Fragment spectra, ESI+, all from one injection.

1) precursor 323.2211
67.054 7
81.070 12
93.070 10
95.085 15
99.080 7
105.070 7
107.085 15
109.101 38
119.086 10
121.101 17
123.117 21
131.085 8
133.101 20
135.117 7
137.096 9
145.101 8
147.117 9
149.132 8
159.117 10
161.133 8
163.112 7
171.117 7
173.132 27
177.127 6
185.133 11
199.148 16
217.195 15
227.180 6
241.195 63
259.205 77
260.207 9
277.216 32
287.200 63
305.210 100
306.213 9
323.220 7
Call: Fragments: 305.210 C19H29O3+, 287.200 C19H27O2+, 277.216 C18H29O2+, 259.205 C18H27O+, 241.195 C18H25+, 109.101 C8H13+. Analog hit: a known compound | C=CC1(C)CC(O)C2(CCC3C(C)(C(=O)O)CCCC3(C)C2=O)C1 | [M+H]+ | delta -12.0000 | -C. Formula C19H30O4, [M+H]+. The formula is firmer than the structure. RT 212 s.

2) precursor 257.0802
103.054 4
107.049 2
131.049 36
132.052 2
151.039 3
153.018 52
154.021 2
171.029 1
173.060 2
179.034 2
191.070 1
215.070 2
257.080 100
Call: Peaks explained: 153.018 C7H5O4+, 151.039 C8H7O3+, 131.049 C9H7O+, 103.054 C8H7+. [M+H]+ of Pinocembrin (C15H12O4); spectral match. c1(O)cc(O)cc2c1C(=O)CC(c1ccccc1)O2. Belongs to Flavonoids. RT 212 s.

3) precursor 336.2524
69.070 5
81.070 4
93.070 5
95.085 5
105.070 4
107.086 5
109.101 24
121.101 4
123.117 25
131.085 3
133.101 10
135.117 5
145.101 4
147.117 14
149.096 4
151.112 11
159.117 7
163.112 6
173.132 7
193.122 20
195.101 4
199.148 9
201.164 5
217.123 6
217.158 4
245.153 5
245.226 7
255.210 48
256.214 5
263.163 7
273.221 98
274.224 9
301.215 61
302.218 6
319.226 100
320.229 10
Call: Fragments: 319.226 C20H31O3+, 301.215 C20H29O2+, 273.221 C19H29O+, 255.210 C19H27+, 123.117 C9H15+, 109.101 C8H13+. Composition C20H34NO3+; not identified further. Class: Prenol lipids. (p = 1.00). RT 212 s.

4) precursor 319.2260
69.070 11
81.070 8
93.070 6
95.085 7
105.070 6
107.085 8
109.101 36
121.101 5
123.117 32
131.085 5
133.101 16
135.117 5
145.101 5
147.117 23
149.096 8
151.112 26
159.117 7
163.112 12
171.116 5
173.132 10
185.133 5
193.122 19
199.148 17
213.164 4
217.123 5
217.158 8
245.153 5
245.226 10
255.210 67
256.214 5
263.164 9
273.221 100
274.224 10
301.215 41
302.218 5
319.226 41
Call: Assigned ions: 301.215 C20H29O2+, 273.221 C19H29O+, 255.210 C19H27+, 151.112 C10H15O+, 123.117 C9H15+, 109.101 C8H13+. Composition C20H31O3+; not identified further. Class: Prenol lipids. (p = 1.00) May be an in-source fragment of scan 3. RT 213 s.

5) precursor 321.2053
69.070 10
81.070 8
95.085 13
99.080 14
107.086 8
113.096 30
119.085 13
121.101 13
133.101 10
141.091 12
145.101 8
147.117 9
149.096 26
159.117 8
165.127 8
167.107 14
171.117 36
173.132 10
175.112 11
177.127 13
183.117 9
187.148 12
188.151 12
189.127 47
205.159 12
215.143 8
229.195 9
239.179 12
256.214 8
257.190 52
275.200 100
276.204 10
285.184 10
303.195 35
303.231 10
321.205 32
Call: Main product ions: 275.200 C18H27O2+, 257.190 C18H25O+, 189.127 C13H17O+, 171.117 C13H15+. Composition C19H29O4+; not identified further. (p = 1.00). RT 215 s.

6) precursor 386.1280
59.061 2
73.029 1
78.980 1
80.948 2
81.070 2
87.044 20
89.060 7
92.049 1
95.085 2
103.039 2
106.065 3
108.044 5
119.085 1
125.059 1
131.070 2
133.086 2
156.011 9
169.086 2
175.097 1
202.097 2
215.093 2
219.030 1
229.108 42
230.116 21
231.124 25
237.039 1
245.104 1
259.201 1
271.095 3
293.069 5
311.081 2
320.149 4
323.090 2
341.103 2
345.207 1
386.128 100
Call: Main product ions: 231.124 C12H15N4O+, 229.108 C12H13N4O+. C18H20N5O3S+; most likely C18H19N5O3S as [M+H]+. No structure assigned. Class: Benzene and substituted derivatives. (p = 0.94). RT 217 s.

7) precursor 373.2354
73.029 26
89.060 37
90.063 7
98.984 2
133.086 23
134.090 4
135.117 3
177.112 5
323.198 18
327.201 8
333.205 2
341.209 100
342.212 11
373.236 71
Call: Fragment formulas: 341.209 C20H30NaO3+, 73.029 C3H5O2+. C21H34NaO4+; most likely C21H34O4 as [M+Na]+. No structure assigned. (p = 0.96). RT 220 s.

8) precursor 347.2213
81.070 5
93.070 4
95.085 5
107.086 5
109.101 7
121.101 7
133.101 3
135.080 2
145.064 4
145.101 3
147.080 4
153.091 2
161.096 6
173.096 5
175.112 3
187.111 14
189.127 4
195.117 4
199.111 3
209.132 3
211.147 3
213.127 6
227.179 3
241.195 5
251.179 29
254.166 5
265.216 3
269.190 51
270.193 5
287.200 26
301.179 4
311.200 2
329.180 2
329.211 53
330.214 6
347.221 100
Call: Fragment formulas: 329.211 C21H29O3+, 269.190 C19H25O+. C21H31O4+; most likely C21H30O4 as [M+H]+. No structure assigned. (p = 0.99). RT 221 s.

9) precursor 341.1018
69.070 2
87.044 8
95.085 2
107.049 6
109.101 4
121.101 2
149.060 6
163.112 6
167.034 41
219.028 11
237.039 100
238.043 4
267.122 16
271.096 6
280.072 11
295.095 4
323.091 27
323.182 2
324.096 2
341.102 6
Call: Peaks explained: 323.091 C19H15O5+, 237.039 C11H9O6+, 167.034 C8H7O4+. Tentative composition C19H17O6+. (p = 0.80). RT 221 s.

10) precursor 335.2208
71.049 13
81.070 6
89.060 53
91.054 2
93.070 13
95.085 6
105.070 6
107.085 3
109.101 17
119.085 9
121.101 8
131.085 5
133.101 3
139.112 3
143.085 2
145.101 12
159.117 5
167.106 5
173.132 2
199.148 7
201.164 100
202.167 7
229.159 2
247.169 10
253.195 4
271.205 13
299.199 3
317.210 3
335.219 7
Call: Fragment formulas: 201.164 C15H21+, 109.101 C8H13+. Composition C20H31O4+; not identified further. (p = 1.00). RT 225 s.

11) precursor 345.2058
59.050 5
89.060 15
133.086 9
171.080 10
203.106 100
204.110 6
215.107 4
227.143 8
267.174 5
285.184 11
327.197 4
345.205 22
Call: Main product ions: 285.184 C19H25O2+, 227.143 C16H19O+, 203.106 C13H15O2+, 171.080 C12H11O+. Composition C21H29O4+; not identified further. Class: Prenol lipids. (p = 1.00). RT 226 s.

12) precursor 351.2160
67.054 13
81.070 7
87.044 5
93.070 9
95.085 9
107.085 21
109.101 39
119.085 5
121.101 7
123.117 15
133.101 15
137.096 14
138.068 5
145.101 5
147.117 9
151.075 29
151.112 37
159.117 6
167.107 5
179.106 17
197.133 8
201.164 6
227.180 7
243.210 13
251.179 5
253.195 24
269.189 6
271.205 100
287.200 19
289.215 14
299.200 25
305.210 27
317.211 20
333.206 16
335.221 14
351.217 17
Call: Fragment formulas: 271.205 C19H27O+, 109.101 C8H13+. C20H31O5+; most likely C20H30O5 as [M+H]+. No structure assigned. (p = 0.81). RT 228 s.

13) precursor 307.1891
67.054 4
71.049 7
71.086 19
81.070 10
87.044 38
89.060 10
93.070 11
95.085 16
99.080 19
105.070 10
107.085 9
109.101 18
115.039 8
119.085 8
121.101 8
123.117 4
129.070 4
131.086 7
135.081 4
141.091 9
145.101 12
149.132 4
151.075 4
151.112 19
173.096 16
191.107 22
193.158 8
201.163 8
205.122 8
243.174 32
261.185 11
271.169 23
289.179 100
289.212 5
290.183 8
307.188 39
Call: Fragments: 289.179 C18H25O3+, 271.169 C18H23O2+, 243.174 C17H23O+, 191.107 C12H15O2+, 151.112 C10H15O+, 87.044 C4H7O2+. Composition C18H27O4+; not identified further. (p = 0.99). RT 229 s.

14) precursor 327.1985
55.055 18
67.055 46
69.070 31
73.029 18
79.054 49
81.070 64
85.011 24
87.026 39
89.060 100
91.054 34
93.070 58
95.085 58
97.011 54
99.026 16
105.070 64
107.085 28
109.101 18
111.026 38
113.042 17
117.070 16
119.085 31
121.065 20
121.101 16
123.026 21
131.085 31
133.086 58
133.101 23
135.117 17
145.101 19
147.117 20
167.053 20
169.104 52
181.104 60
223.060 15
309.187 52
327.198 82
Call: Peaks explained: 105.070 C8H9+, 81.070 C6H9+. Tentative composition C18H31O3S+. (p = 0.86). RT 229 s.
Possible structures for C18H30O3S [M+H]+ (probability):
2-dodecylbenzenesulfonic acid, CCCCCCCCCCCCc1ccccc1S(=O)(=O)O 0.10
Dodecylbenzenesulfonic acid, CCCCCCCCCCCCc1ccc(S(=O)(=O)O)cc1 0.03
something else 0.87

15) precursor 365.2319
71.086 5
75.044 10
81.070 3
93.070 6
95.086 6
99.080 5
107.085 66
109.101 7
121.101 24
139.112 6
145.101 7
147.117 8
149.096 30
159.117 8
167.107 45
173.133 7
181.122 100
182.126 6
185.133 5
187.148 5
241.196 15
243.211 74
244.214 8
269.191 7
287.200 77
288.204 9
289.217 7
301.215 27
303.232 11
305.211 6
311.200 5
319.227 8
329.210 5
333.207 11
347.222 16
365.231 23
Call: Assigned ions: 287.200 C19H27O2+, 181.122 C11H17O2+. Composition C21H33O5+; not identified further. (p = 0.99). RT 233 s.

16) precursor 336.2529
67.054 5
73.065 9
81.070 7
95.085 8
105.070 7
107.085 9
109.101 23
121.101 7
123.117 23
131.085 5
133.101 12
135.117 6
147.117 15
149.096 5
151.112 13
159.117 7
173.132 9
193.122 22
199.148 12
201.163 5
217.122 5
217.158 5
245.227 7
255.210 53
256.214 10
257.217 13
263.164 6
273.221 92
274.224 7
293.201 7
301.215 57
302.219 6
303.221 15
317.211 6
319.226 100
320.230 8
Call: Fragments: 319.226 C20H31O3+, 301.215 C20H29O2+, 273.221 C19H29O+, 255.210 C19H27+. Composition C20H34NO3+; not identified further. Class: Prenol lipids. (p = 1.00). RT 237 s.

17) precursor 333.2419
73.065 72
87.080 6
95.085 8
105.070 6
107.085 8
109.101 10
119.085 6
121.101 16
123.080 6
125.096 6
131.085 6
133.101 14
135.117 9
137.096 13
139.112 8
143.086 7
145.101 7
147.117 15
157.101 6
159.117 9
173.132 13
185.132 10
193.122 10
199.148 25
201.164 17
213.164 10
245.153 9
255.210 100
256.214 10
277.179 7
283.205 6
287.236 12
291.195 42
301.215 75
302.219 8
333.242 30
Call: Peaks explained: 301.215 C20H29O2+, 255.210 C19H27+, 199.148 C15H19+, 121.101 C9H13+. Level 3: related to the [M+H-H2O]+ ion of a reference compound, CC(C)CC(=O)OCC1(O)CC23CCC4C(C)(C(=O)O)CCCC4(C)C2CCC1C3, with -C4H6O (-70.0419 Da). Ion formula C21H33O3+. The link is tentative. RT 238 s.

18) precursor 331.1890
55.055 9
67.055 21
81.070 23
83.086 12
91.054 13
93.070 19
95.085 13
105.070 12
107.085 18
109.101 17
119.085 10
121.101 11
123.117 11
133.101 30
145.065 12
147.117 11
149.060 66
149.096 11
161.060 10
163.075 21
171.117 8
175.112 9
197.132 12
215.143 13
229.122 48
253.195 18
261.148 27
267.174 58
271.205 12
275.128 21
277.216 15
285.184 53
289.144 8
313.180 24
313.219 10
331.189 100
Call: Assigned ions: 285.184 C19H25O2+, 267.174 C19H23O+, 229.122 C15H17O2+, 149.060 C9H9O2+. Composition C20H27O4+; not identified further. (p = 0.99). RT 240 s.

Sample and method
Source given for the study: environmental samples
Mass spectrometer: Q Exactive
Preparation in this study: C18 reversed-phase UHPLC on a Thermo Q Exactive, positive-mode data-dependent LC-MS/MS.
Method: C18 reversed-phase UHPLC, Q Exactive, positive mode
Data set: EMP 500 Metabolomics
